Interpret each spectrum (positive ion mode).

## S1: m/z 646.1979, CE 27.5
strong (>30%): 149.0233 [C8H5O3+] 153.0181 [C7H5O4+] 259.0598 [C14H11O5+] 305.0653 [C15H13O7+]
medium (5-30%): 69.0341 [C4H5O+] 85.0290 [C4H5O2+] 97.0288 [C5H5O2+] 123.0440 [C7H7O2+] 127.0391 [C6H7O3+] 167.0338 [C8H7O4+] 171.0295 [C7H7O5+] 195.0285 [C9H7O5+] 231.0659 [C13H11O4+] 287.0536
Assignment: C27H36NO17+; most likely C27H32O17 as [M+NH4]+. No structure assigned. Class: Flavonoids. Estimated probability 0.99.

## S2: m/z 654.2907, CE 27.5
strong (>30%): 177.0546 [C10H9O3+]
medium (5-30%): 91.0546 [C7H7+] 103.0547 [C8H7+] 106.0413 107.0495 [C7H7O+] 131.0492 [C9H7O+] 149.0597 [C9H9O2+] 229.1229 [C15H17O2+]
weak (<5%): 117.0340 [C8H5O+] 121.0652 [C8H9O+] 189.0551 [C11H9O3+] 407.1844 [C25H27O5+]
Assignment: C35H44NO11+; most likely C35H40O11 as [M+NH4]+. No structure assigned. Estimated probability 0.94.

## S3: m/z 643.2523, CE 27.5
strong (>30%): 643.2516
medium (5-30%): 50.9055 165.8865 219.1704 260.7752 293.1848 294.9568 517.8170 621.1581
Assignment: Unknown.

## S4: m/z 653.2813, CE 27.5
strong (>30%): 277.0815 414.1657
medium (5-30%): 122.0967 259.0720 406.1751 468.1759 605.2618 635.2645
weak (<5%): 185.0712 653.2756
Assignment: Unknown.

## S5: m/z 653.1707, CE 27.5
strong (>30%): 69.0342 [C4H5O+] 81.0341 [C5H5O+] 85.0290 [C4H5O2+] 97.0289 [C5H5O2+] 109.0287 [C6H5O2+] 127.0391 [C6H7O3+] 187.0601 [C8H11O5+] 205.0709 [C8H13O6+] 303.0495 [C15H11O7+]
medium (5-30%): 53.0394 [C4H5+] 57.0342 [C3H5O+] 61.0291 [C2H5O2+] 71.0497 [C4H7O+] 73.0290 [C3H5O2+] 83.0496 [C5H7O+] 99.0446 [C5H7O2+] 111.0445 [C6H7O2+] 145.0494 [C6H9O4+] 169.0495 [C8H9O4+] 261.0872 345.0614 [C17H13O8+] 449.1064
Assignment: C29H33O17+; most likely C29H32O17 as [M+H]+. No structure assigned. Class: Flavonoids. Estimated probability 0.95.
Candidates for C29H32O17 [M+H]+, with the chance of each: 11% CC(=O)OCC1OC(OC2C(C)OC(Oc3c(-c4ccc(O)c(O)c4)oc4cc(O)cc(O)c4c3=O)C(O)C2O)C(O)C(O)C1O; 89% none of these

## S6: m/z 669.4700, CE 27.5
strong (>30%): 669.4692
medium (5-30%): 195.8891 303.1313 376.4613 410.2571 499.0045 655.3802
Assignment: Not annotated.

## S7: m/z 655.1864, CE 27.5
strong (>30%): 347.0757 [C17H15O8+]
medium (5-30%): 71.0498 [C4H7O+] 85.0290 [C4H5O2+] 153.0181 [C7H5O4+] 153.0545 [C8H9O3+]
weak (<5%): 129.0548 [C6H9O3+] 139.0390 [C7H7O3+] 258.0513 287.0551 [C15H11O6+] 331.0445 [C16H11O8+]
Assignment: Ion formula C29H35O17+; adduct and structure open. Class: Flavonoids. Estimated probability 1.00.

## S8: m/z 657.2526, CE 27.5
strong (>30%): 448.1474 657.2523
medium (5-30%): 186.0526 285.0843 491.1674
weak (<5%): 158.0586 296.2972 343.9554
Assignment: No annotation.

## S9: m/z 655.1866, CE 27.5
strong (>30%): 347.0759 [C17H15O8+]
medium (5-30%): 71.0498 [C4H7O+] 85.0290 [C4H5O2+] 258.0525 286.0475 331.0450 [C16H11O8+] 332.0515
weak (<5%): 153.0183 [C7H5O4+] 287.0545 [C15H11O6+] 348.0803
Assignment: Ion formula C29H35O17+; adduct and structure open. Class: Flavonoids. Estimated probability 1.00.

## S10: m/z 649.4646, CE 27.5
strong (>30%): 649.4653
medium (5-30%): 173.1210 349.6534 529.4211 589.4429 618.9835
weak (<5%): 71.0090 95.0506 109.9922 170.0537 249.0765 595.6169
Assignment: Not annotated.

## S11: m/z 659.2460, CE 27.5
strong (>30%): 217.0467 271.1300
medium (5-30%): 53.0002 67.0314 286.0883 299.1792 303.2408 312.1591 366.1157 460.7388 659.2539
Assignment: No annotation.

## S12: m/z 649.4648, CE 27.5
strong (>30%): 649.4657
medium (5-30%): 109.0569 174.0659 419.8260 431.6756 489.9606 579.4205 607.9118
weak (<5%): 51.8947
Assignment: Unknown.

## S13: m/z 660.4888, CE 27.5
strong (>30%): 57.0707 [C4H9+] 71.0862 [C5H11+] 85.1018 [C6H13+] 89.0602 [C4H9O2+] 133.0860 [C6H13O3+]
medium (5-30%): 73.0654 [C4H9O+] 87.0445 [C4H7O2+] 117.0912 [C6H13O2+] 130.0864 177.1122 [C8H17O4+] 226.2172 [C14H28NO+] 229.2162 [C14H29O2+] 273.2421 [C16H33O3+]
weak (<5%): 83.0860 [C6H11+] 121.0656 [C8H9O+] 643.4601
Assignment: Ion formula C32H70NO12+; adduct and structure open. Class: Organooxygen compounds. Estimated probability 1.00.

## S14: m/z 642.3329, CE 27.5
strong (>30%): 71.0498 [C4H7O+] 83.0497 [C5H7O+] 85.0289 [C4H5O2+] 111.0443 [C6H7O2+] 129.0547 [C6H9O3+]
medium (5-30%): 55.0550 [C4H7+] 57.0342 [C3H5O+] 69.0342 [C4H5O+] 75.0447 [C3H7O2+] 81.0339 [C5H5O+] 81.0706 [C6H9+] 86.0604 97.0287 [C5H5O2+] 127.0388 [C6H7O3+] 145.0493 [C6H9O4+] 147.0654 [C6H11O4+] 188.0920 [C8H14NO4+] 237.0765 [C12H13O5+] 255.0855 273.0958 309.1184 [C12H21O9+] 443.4045
Assignment: C28H52NO15+; most likely C28H48O15 as [M+NH4]+. No structure assigned. Estimated probability 0.99.

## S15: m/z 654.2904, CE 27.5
strong (>30%): 177.0545 [C10H9O3+]
medium (5-30%): 91.0547 [C7H7+] 95.0497 [C6H7O+] 103.0545 [C8H7+] 106.0416 [C7H6O+•] 121.0651 [C8H9O+] 131.0492 [C9H7O+] 149.0598 [C9H9O2+] 175.0752 [C11H11O2+] 245.1175 [C15H17O3+]
weak (<5%): 57.0705 [C4H9+] 107.0496 [C7H7O+] 117.0338 [C8H5O+] 135.0445 [C8H7O2+] 145.0646 [C10H9O+] 161.0600 [C10H9O2+] 189.0546 [C11H9O3+]
Assignment: C35H44NO11+; most likely C35H40O11 as [M+NH4]+. No structure assigned. Estimated probability 0.95.

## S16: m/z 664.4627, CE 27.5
strong (>30%): 57.0707 [C4H9+] 89.0604 [C4H9O2+] 121.0654 [C8H9O+] 130.0869 133.0860 [C6H13O3+] 153.0553 [C8H9O3+] 277.2166 [C18H29O2+]
medium (5-30%): 74.0243 87.0448 [C4H7O2+] 105.0697 [C8H9+] 123.0041 175.0755 [C11H11O2+] 177.1125 [C8H17O4+] 233.1905 [C16H25O+] 259.1339 [C16H19O3+] 476.2595 639.1643
Assignment: Ion formula C34H66NO11+; adduct and structure open. Estimated probability 0.95.

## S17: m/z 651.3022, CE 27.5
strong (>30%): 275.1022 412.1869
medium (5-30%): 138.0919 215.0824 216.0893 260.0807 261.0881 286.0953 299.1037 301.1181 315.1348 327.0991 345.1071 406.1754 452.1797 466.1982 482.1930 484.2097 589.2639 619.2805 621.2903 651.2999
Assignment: Not annotated.

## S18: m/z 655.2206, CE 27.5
strong (>30%): 339.1046 [C14H20NaO8+]
Assignment: Ion formula C28H40NaO16+; adduct and structure open. Class: Carboxylic acids and derivatives. Estimated probability 0.91.

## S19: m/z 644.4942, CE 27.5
strong (>30%): 57.0706 [C4H9+] 71.0862 [C5H11+] 89.0601 [C4H9O2+] 133.0860 [C6H13O3+]
medium (5-30%): 85.1018 [C6H13+] 87.0445 [C4H7O2+] 130.0864 177.1123 [C8H17O4+] 459.2738 474.6700
Assignment: Ion formula C32H70NO11+; adduct and structure open. Class: Organooxygen compounds. Estimated probability 1.00.

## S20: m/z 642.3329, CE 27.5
strong (>30%): 71.0498 [C4H7O+] 83.0497 [C5H7O+] 85.0289 [C4H5O2+] 111.0443 [C6H7O2+] 129.0547 [C6H9O3+]
medium (5-30%): 55.0550 [C4H7+] 57.0342 [C3H5O+] 69.0342 [C4H5O+] 75.0447 [C3H7O2+] 81.0339 [C5H5O+] 81.0706 [C6H9+] 86.0604 97.0287 [C5H5O2+] 127.0388 [C6H7O3+] 145.0493 [C6H9O4+] 147.0654 [C6H11O4+] 188.0920 [C8H14NO4+] 237.0765 [C12H13O5+] 255.0855 273.0958 309.1184 [C12H21O9+] 443.4045
Assignment: C28H52NO15+; most likely C28H48O15 as [M+NH4]+. No structure assigned. Estimated probability 0.99.

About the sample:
Study organism: Ginkgo biloba
Mass spectrometer: Q Exactive
Title: Reference metabolome of Ginkgo biloba, several tissues, redundant spectra removed
